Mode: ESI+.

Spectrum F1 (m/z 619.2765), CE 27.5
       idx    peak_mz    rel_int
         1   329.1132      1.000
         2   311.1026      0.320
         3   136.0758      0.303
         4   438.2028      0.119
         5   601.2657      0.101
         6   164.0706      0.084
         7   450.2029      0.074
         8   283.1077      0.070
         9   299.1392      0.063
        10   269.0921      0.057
C33H39N4O8+; most likely C33H38N4O8 as [M+H]+. No structure assigned. Likely class: Tetrapyrroles and derivatives. Confidence 0.99.
Assigned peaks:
601.2657 C33H37N4O7+
450.2029 C25H28N3O5+
438.2028 C24H28N3O5+
329.1132 C17H17N2O5+
311.1026 C17H15N2O4+
299.1392 C17H19N2O3+
283.1077 C16H15N2O3+
269.0921 C15H13N2O3+
164.0706 C9H10NO2+
136.0758 C8H10NO+

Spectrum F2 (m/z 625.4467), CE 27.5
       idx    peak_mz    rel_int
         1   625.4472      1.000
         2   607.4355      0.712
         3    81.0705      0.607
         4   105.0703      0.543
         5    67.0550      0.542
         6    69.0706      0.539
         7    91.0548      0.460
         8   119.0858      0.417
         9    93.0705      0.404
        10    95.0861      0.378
Best ion formula, uncertain: C39H61O6+. Confidence 0.81.
Assigned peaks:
625.4472 C39H61O6+ precursor
607.4355 C39H59O5+
119.0858 C9H11+
105.0703 C8H9+
95.0861 C7H11+
93.0705 C7H9+
91.0548 C7H7+
81.0705 C6H9+
69.0706 C5H9+
67.0550 C5H7+

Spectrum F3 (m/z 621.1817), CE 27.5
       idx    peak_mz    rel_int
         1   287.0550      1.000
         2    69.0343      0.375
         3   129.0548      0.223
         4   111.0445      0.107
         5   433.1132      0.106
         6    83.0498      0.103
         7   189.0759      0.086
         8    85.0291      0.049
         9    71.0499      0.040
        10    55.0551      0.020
C29H33O15+; most likely C29H32O15 as [M+H]+. No structure assigned. Likely class: Flavonoids. Confidence 1.00.
Assigned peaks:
433.1132 C21H21O10+
287.0550 C15H11O6+
189.0759 C8H13O5+
129.0548 C6H9O3+
111.0445 C6H7O2+
85.0291 C4H5O2+
83.0498 C5H7O+
71.0499 C4H7O+
69.0343 C4H5O+

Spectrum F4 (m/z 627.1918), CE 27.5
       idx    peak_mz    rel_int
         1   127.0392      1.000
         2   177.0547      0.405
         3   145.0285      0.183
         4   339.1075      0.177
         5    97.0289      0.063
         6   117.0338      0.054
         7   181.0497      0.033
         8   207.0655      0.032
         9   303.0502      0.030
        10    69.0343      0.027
C28H35O16+; most likely C28H34O16 as [M+H]+. No structure assigned. Likely class: Cinnamic acids and derivatives. Confidence 0.94.
Assigned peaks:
339.1075 C16H19O8+
177.0547 C10H9O3+
145.0285 C9H5O2+
127.0392 C6H7O3+
117.0338 C8H5O+
97.0289 C5H5O2+

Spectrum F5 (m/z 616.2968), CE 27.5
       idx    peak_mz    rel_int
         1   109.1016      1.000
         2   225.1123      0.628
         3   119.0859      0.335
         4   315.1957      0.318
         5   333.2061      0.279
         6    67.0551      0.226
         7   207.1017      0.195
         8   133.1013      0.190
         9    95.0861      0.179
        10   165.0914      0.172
C29H46NO13+; most likely C29H42O13 as [M+NH4]+. No structure assigned. Confidence 0.95.
Assigned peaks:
333.2061 C20H29O4+
315.1957 C20H27O3+
225.1123 C12H17O4+
207.1017 C12H15O3+
165.0914 C10H13O2+
133.1013 C10H13+
119.0859 C9H11+
109.1016 C8H13+
95.0861 C7H11+
67.0551 C5H7+

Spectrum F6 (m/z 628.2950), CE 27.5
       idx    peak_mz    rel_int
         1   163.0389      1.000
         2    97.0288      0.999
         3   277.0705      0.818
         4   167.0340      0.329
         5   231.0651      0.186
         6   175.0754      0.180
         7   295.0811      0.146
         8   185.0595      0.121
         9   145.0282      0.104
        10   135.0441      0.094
C30H46NO13+; most likely C30H42O13 as [M+NH4]+. No structure assigned. Confidence 0.99.
Assigned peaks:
295.0811 C14H15O7+
277.0705 C14H13O6+
231.0651 C13H11O4+
185.0595 C12H9O2+
175.0754 C11H11O2+
167.0340 C8H7O4+
163.0389 C9H7O3+
145.0282 C9H5O2+
135.0441 C8H7O2+
97.0288 C5H5O2+

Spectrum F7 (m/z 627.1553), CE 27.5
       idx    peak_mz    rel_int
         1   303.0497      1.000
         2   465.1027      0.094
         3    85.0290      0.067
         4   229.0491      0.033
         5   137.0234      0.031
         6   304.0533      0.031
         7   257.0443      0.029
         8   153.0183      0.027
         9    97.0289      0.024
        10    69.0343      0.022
[M+H]+ of C27H30O17: Quercetin 3-O-sophoroside, O=c1c(OC2OC(CO)C(O)C(O)C2OC2OC(CO)C(O)C(O)C2O)c(-c2ccc(O)c(O)c2)oc2cc(O)cc(O)c12, or an isomer much like it. Likely class: Flavonoids. Confidence 0.96.
Assigned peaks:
465.1027 C21H21O12+
303.0497 C15H11O7+
85.0290 C4H5O2+
Structure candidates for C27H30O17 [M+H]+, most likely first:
24% q-Gal-glu, O=c1c(OC2OC(CO)C(O)C(O)C2O)c(-c2ccc(O)c(O)c2)oc2cc(OC3OC(CO)C(O)C(O)C3O)cc(O)c12
7% Quercetin 3-gentiobioside, O=c1c(OC2OC(COC3OC(CO)C(O)C(O)C3O)C(O)C(O)C2O)c(-c2ccc(O)c(O)c2)oc2cc(O)cc(O)c12
7% Quercetin 3-O-sophoroside, O=c1c(OC2OC(CO)C(O)C(O)C2OC2OC(CO)C(O)C(O)C2O)c(-c2ccc(O)c(O)c2)oc2cc(O)cc(O)c12
4% Quercetin-3,4'-O-di-beta-glucoside, O=c1c(OC2OC(CO)C(O)C(O)C2O)c(-c2ccc(OC3OC(CO)C(O)C(O)C3O)c(O)c2)oc2cc(O)cc(O)c12
4% Quercetin 3-beta-laminaribioside, O=c1c(OC2OC(CO)C(O)C(OC3OC(CO)C(O)C(O)C3O)C2O)c(-c2ccc(O)c(O)c2)oc2cc(O)cc(O)c12
54% not listed

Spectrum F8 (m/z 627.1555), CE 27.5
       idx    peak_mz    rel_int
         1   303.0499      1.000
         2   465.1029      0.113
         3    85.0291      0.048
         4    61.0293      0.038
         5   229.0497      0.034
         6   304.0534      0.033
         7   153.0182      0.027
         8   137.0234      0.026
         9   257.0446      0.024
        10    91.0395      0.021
[M+H]+ of C27H30O17: Quercetin 3-O-sophoroside, O=c1c(OC2OC(CO)C(O)C(O)C2OC2OC(CO)C(O)C(O)C2O)c(-c2ccc(O)c(O)c2)oc2cc(O)cc(O)c12, or an isomer much like it. Likely class: Flavonoids. Confidence 0.96.
Assigned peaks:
465.1029 C21H21O12+
303.0499 C15H11O7+
85.0291 C4H5O2+
Structure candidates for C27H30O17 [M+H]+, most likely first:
24% q-Gal-glu, O=c1c(OC2OC(CO)C(O)C(O)C2O)c(-c2ccc(O)c(O)c2)oc2cc(OC3OC(CO)C(O)C(O)C3O)cc(O)c12
7% Quercetin 3-gentiobioside, O=c1c(OC2OC(COC3OC(CO)C(O)C(O)C3O)C(O)C(O)C2O)c(-c2ccc(O)c(O)c2)oc2cc(O)cc(O)c12
7% Quercetin 3-O-sophoroside, O=c1c(OC2OC(CO)C(O)C(O)C2OC2OC(CO)C(O)C(O)C2O)c(-c2ccc(O)c(O)c2)oc2cc(O)cc(O)c12
4% Quercetin-3,4'-O-di-beta-glucoside, O=c1c(OC2OC(CO)C(O)C(O)C2O)c(-c2ccc(OC3OC(CO)C(O)C(O)C3O)c(O)c2)oc2cc(O)cc(O)c12
4% Quercetin 3-beta-laminaribioside, O=c1c(OC2OC(CO)C(O)C(OC3OC(CO)C(O)C(O)C3O)C2O)c(-c2ccc(O)c(O)c2)oc2cc(O)cc(O)c12
54% not listed

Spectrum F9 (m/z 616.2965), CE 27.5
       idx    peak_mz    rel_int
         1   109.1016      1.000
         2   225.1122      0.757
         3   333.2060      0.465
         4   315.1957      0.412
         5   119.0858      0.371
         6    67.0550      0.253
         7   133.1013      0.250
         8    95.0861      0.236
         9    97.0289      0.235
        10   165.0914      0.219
C29H46NO13+; most likely C29H42O13 as [M+NH4]+. No structure assigned. Confidence 0.95.
Assigned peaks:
333.2060 C20H29O4+
315.1957 C20H27O3+
225.1122 C12H17O4+
165.0914 C10H13O2+
133.1013 C10H13+
119.0858 C9H11+
109.1016 C8H13+
97.0289 C5H5O2+
95.0861 C7H11+
67.0550 C5H7+

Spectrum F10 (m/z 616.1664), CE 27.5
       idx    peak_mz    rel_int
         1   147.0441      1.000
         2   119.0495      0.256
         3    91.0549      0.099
Ion formula C29H30NO14+; adduct and structure open. Confidence 0.94.
Assigned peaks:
147.0441 C9H7O2+
119.0495 C8H7O+
91.0549 C7H7+

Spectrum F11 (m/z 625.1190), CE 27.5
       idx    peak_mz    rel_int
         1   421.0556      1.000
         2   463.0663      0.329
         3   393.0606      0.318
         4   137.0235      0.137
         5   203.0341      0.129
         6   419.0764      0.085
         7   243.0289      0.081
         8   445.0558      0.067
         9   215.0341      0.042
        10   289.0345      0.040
Formula C30H24O15 ([M+H]+), rings plus double bonds: 19. No structure assigned.
Assigned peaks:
463.0663 C24H15O10+
445.0558 C24H13O9+
421.0556 C22H13O9+
419.0764 C23H15O8+
393.0606 C21H13O8+
289.0345 C14H9O7+
243.0289 C13H7O5+
215.0341 C12H7O4+
203.0341 C11H7O4+
137.0235 C7H5O3+

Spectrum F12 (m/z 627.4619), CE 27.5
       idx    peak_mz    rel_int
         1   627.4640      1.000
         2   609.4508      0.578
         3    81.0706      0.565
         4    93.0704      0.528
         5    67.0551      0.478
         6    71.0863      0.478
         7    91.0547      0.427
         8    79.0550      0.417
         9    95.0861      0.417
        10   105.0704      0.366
Best formula C39H62O6 as [M+H]+; not identified further.
Assigned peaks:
627.4640 C39H63O6+ precursor
609.4508 C39H61O5+
105.0704 C8H9+
95.0861 C7H11+
93.0704 C7H9+
91.0547 C7H7+
81.0706 C6H9+
79.0550 C6H7+
71.0863 C5H11+
67.0551 C5H7+

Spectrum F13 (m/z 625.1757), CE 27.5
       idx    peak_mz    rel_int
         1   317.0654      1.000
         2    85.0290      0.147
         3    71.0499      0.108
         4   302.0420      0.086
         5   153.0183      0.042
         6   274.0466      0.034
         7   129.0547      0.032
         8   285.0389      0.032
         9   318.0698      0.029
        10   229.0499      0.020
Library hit: isorhamnetin-3-O-rutinoside; C28H32O16; [M+H]+; o1c(-c2ccc(O)c(OC)c2)c(OC2OC(COC3OC(C)C(O)C(O)C3O)C(O)C(O)C2O)c(=O)c2c(O)cc(O)cc12. Alternative with the same formula: COc1cc(-c2oc3cc(O)cc(O)c3c(=O)c2OCC2OC(OC3OC(C)C(O)C(O)C3O)C(O)C(O)C2O)ccc1O. Class: Phenylpropanoids and polyketides / Flavonoids.
Assigned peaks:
317.0654 C16H13O7+
285.0389 C15H9O6+
229.0499 C13H9O4+
153.0183 C7H5O4+
129.0547 C6H9O3+
85.0290 C4H5O2+
71.0499 C4H7O+

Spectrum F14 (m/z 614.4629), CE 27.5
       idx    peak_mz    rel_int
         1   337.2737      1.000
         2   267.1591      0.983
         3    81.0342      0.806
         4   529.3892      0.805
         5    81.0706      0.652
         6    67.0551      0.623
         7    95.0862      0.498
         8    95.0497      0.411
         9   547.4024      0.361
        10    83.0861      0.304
C34H64NO8+; most likely C34H60O8 as [M+NH4]+. No structure assigned. Confidence 0.98.
Assigned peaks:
547.4024 C33H55O6+
529.3892 C33H53O5+
337.2737 C21H37O3+
267.1591 C15H23O4+
95.0862 C7H11+
95.0497 C6H7O+
83.0861 C6H11+
81.0706 C6H9+
81.0342 C5H5O+
67.0551 C5H7+

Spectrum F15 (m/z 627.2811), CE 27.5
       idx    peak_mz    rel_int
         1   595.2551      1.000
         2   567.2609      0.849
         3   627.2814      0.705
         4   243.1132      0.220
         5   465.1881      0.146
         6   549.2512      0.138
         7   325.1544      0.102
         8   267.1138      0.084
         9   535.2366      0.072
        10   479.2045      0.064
C35H39N4O7+; most likely C35H38N4O7 as [M+H]+. No structure assigned. Likely class: Tetrapyrroles and derivatives. Confidence 0.97.
Assigned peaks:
627.2814 C35H39N4O7+ precursor
595.2551 C34H35N4O6+
567.2609 C33H35N4O5+
549.2512 C33H33N4O4+
325.1544 C19H21N2O3+
267.1138 C16H15N2O2+
243.1132 C14H15N2O2+
Structure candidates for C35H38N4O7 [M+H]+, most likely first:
11% C=CC1=C(C)C(=CC2=NC(=C3c4[nH]c(Cc5[nH]c(C=O)c(C)c5CC)c(C)c4C(=O)C3C(=O)OC)C(CCC(=O)O)C2C)NC1=O
89% not listed

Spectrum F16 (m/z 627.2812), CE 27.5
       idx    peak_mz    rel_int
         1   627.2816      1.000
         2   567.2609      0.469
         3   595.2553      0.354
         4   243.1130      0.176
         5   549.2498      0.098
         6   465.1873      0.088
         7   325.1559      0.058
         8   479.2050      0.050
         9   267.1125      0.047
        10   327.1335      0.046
C35H39N4O7+; most likely C35H38N4O7 as [M+H]+. No structure assigned. Likely class: Tetrapyrroles and derivatives. Confidence 0.97.
Assigned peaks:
627.2816 C35H39N4O7+ precursor
595.2553 C34H35N4O6+
567.2609 C33H35N4O5+
549.2498 C33H33N4O4+
479.2050 C26H29N3O6+•
327.1335 C18H19N2O4+
325.1559 C19H21N2O3+
267.1125 C16H15N2O2+
243.1130 C14H15N2O2+
Structure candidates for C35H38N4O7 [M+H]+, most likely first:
11% C=CC1=C(C)C(=CC2=NC(=C3c4[nH]c(Cc5[nH]c(C=O)c(C)c5CC)c(C)c4C(=O)C3C(=O)OC)C(CCC(=O)O)C2C)NC1=O
89% not listed

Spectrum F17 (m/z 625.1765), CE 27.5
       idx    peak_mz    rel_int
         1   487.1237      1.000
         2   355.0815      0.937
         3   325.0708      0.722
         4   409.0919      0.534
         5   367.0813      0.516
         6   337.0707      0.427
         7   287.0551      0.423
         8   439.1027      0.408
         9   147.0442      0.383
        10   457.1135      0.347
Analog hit: Vicenin 2 | O=c1cc(-c2ccc(O)cc2)oc2c(C3OC(CO)C(O)C(O)C3O)c(O)c(C3OC(CO)C(O)C(O)C3O)c(O)c12 | [M+H]+ | delta +30.0106 | +CH2O. So [M+H]+ of C28H32O16. Treat the relationship as a lead only.
Assigned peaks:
487.1237 C24H23O11+
457.1135 C23H21O10+
367.0813 C20H15O7+
355.0815 C19H15O7+
337.0707 C19H13O6+
325.0708 C18H13O6+
287.0551 C15H11O6+

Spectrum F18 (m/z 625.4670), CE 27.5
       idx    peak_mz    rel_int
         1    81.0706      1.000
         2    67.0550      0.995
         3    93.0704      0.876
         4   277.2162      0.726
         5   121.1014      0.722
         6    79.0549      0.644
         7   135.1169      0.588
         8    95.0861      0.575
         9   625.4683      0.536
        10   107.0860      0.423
Ion formula C36H65O8+; adduct and structure open. Confidence 0.96.
Assigned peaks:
625.4683 C36H65O8+ precursor
277.2162 C18H29O2+
135.1169 C10H15+
121.1014 C9H13+
107.0860 C8H11+
95.0861 C7H11+
93.0704 C7H9+
81.0706 C6H9+
79.0549 C6H7+
67.0550 C5H7+

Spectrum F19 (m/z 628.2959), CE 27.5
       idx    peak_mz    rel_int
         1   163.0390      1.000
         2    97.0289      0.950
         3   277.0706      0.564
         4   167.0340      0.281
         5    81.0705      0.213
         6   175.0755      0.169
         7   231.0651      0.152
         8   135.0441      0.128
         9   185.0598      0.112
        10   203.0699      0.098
C30H46NO13+; most likely C30H42O13 as [M+NH4]+. No structure assigned. Confidence 0.99.
Assigned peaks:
277.0706 C14H13O6+
231.0651 C13H11O4+
203.0699 C12H11O3+
185.0598 C12H9O2+
175.0755 C11H11O2+
167.0340 C8H7O4+
163.0390 C9H7O3+
135.0441 C8H7O2+
97.0289 C5H5O2+
81.0705 C6H9+

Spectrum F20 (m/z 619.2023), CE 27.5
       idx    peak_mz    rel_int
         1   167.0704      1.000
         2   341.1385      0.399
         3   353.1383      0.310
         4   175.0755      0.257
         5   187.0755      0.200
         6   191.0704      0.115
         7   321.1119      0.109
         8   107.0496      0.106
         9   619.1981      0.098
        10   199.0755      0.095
Ion formula C30H35O14+; adduct and structure open. Likely class: 2-arylbenzofuran flavonoids. Confidence 0.98.
Assigned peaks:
619.1981 C30H35O14+ precursor
353.1383 C21H21O5+
341.1385 C20H21O5+
321.1119 C20H17O4+
199.0755 C13H11O2+
191.0704 C11H11O3+
187.0755 C12H11O2+
175.0755 C11H11O2+
167.0704 C9H11O3+
107.0496 C7H7O+

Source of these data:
Study organism: Solidago canadensis
Mass spectrometer: Q Exactive
Study: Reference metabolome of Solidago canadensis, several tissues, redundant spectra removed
